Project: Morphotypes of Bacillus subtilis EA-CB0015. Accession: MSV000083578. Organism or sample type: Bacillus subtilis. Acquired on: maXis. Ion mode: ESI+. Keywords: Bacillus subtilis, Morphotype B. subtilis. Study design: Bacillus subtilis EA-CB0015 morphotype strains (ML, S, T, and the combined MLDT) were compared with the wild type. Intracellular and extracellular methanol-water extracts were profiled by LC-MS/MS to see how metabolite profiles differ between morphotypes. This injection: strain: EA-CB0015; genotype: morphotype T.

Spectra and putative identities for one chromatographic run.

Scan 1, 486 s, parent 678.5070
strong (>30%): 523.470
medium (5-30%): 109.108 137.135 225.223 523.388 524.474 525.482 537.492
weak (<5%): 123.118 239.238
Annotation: Composition C36H73NO8P+; not identified further. Likely class: Glycerophospholipids. Estimated probability 0.98.
Peak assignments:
  225.223 C15H29O+
  523.470 C33H63O4+ (loss of C3H10NO4P)
  537.492 C34H65O4+ (loss of C2H8NO4P)

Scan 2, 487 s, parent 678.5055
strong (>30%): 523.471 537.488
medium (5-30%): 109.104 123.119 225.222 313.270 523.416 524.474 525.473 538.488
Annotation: Lipid: PE 31:0 (C36H72NO8P, [M+H]+).
Peak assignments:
  225.222 C15H29O+
  523.416 C28H60O6P+ (loss of C8H13NO2)
  523.471 C33H63O4+ (loss of C3H10NO4P)
  537.488 C34H65O4+ (loss of C2H8NO4P)

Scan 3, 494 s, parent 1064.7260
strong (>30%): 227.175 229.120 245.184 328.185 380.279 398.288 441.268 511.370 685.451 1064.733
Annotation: C55H98N7O13+; most likely C55H97N7O13 as [M+H]+. No structure assigned. Estimated probability 0.95.
Peak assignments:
  227.175 C12H23N2O2+
  1064.733 C55H98N7O13+ precursor

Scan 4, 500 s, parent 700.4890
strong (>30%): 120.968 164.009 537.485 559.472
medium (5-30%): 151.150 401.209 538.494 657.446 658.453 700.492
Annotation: C36H72NNaO8P+; most likely C36H72NO8P as [M+Na]+. No structure assigned. Likely class: Glycerophospholipids. Estimated probability 0.94.
Peak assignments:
  120.968 C2H2O4P+
  164.009 C2H8NNaO4P+
  401.209 C18H35NaO6P+
  559.472 C34H64NaO4+ (loss of C2H8NO4P)
  657.446 C34H67NaO8P+ (loss of C2H5N)
  700.492 C36H72NNaO8P+ precursor

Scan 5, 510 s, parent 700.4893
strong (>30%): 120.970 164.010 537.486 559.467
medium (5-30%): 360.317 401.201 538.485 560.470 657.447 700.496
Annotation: C36H72NNaO8P+; most likely C36H72NO8P as [M+Na]+. No structure assigned. Likely class: Glycerophospholipids. Estimated probability 0.95.
Peak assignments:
  120.970 C2H2O4P+
  559.467 C34H64NaO4+ (loss of C2H8NO4P)
  657.447 C34H67NaO8P+ (loss of C2H5N)
  700.496 C36H72NNaO8P+ precursor

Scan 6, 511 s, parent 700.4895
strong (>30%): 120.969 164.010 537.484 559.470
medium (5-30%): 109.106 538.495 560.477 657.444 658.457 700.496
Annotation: C36H72NNaO8P+; most likely C36H72NO8P as [M+Na]+. No structure assigned. Likely class: Glycerophospholipids. Estimated probability 0.94.
Peak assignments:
  120.969 C2H2O4P+
  559.470 C34H64NaO4+ (loss of C2H8NO4P)
  657.444 C34H67NaO8P+ (loss of C2H5N)
  700.496 C36H72NNaO8P+ precursor

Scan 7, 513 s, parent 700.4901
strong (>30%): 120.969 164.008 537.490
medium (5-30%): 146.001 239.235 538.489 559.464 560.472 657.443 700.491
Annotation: C36H72NNaO8P+; most likely C36H72NO8P as [M+Na]+. No structure assigned. Likely class: Glycerophospholipids. Estimated probability 0.94.
Peak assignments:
  120.969 C2H2O4P+
  146.001 C4H5NO3P+
  164.008 C2H8NNaO4P+
  560.472 C35H62NO4+ (loss of CH10NaO4P)
  657.443 C34H67NaO8P+ (loss of C2H5N)
  700.491 C36H72NNaO8P+ precursor

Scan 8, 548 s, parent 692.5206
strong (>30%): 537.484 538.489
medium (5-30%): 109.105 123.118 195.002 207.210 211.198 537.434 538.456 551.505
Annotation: Composition C37H75NO8P+; not identified further. Likely class: Glycerophospholipids. Estimated probability 0.93.
Peak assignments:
  123.118 C9H15+
  207.210 C15H27+
  551.505 C35H67O4+ (loss of C2H8NO4P)

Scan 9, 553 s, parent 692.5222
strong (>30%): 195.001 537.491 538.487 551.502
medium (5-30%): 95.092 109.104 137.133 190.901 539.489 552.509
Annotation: [M+H]+ of PE 32:0, C37H74NO8P (rule-based lipid annotation).
Peak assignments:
  137.133 C10H17+
  537.491 C34H65O4+ (loss of C3H10NO4P)
  538.487 C33H64NO4+ (loss of C4H11O4P)
  551.502 C35H67O4+ (loss of C2H8NO4P)

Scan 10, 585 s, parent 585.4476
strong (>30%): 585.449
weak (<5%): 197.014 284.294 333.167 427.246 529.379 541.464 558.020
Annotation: C35H62NaO5+; most likely C35H62O5 as [M+Na]+. No structure assigned. Another ion of the same compound would help confirm this. Estimated probability 0.91.
Peak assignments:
  333.167 C17H26NaO5+
  541.464 C34H62NaO3+ (loss of CO2)
  585.449 C35H62NaO5+ precursor

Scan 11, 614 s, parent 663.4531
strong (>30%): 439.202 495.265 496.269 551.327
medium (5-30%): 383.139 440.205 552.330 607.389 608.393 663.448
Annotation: Level 2: Tris(2,4-di-tert-butylphenyl)phosphate | C42H63O4P | [M+H]+ | CC(C)(C)c1ccc(OP(=O)(Oc2ccc(C(C)(C)C)cc2C(C)(C)C)Oc2ccc(C(C)(C)C)cc2C(C)(C)C)c(C(C)(C)C)c1. Class: Organic acids and derivatives > Organic phosphoric acids and derivatives.
Peak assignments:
  383.139 C22H24O4P+
  439.202 C26H32O4P+
  495.265 C30H40O4P+ (loss of C12H24)
  551.327 C34H48O4P+ (loss of C8H16)
  607.389 C38H56O4P+ (loss of C4H8)
  663.448 C42H64O4P+ precursor

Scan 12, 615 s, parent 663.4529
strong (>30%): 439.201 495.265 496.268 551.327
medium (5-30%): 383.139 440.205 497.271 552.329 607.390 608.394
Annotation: Putatively Tris(2,4-di-tert-butylphenyl)phosphate (C42H63O4P, [M+H]+): CC(C)(C)c1ccc(OP(=O)(Oc2ccc(C(C)(C)C)cc2C(C)(C)C)Oc2ccc(C(C)(C)C)cc2C(C)(C)C)c(C(C)(C)C)c1. Compound class: Organic acids and derivatives > Organic phosphoric acids and derivatives.
Peak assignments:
  383.139 C22H24O4P+
  439.201 C26H32O4P+
  495.265 C30H40O4P+ (loss of C12H24)
  551.327 C34H48O4P+ (loss of C8H16)
  607.390 C38H56O4P+ (loss of C4H8)

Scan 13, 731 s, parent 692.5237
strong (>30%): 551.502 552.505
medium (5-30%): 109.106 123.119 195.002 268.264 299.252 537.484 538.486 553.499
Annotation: PE 32:0, C37H74NO8P, [M+H]+; phosphatidylethanolamine by its class-specific fragments.
Peak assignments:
  268.264 C17H34NO+
  538.486 C33H64NO4+ (loss of C4H11O4P)
  551.502 C35H67O4+ (loss of C2H8NO4P)

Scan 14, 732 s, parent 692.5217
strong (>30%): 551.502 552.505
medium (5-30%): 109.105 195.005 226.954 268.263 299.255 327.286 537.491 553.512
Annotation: Lipid: PE 32:0 (C37H74NO8P, [M+H]+).
Peak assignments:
  195.005 C5H8O6P+
  268.263 C17H34NO+
  537.491 C34H65O4+ (loss of C3H10NO4P)
  551.502 C35H67O4+ (loss of C2H8NO4P)
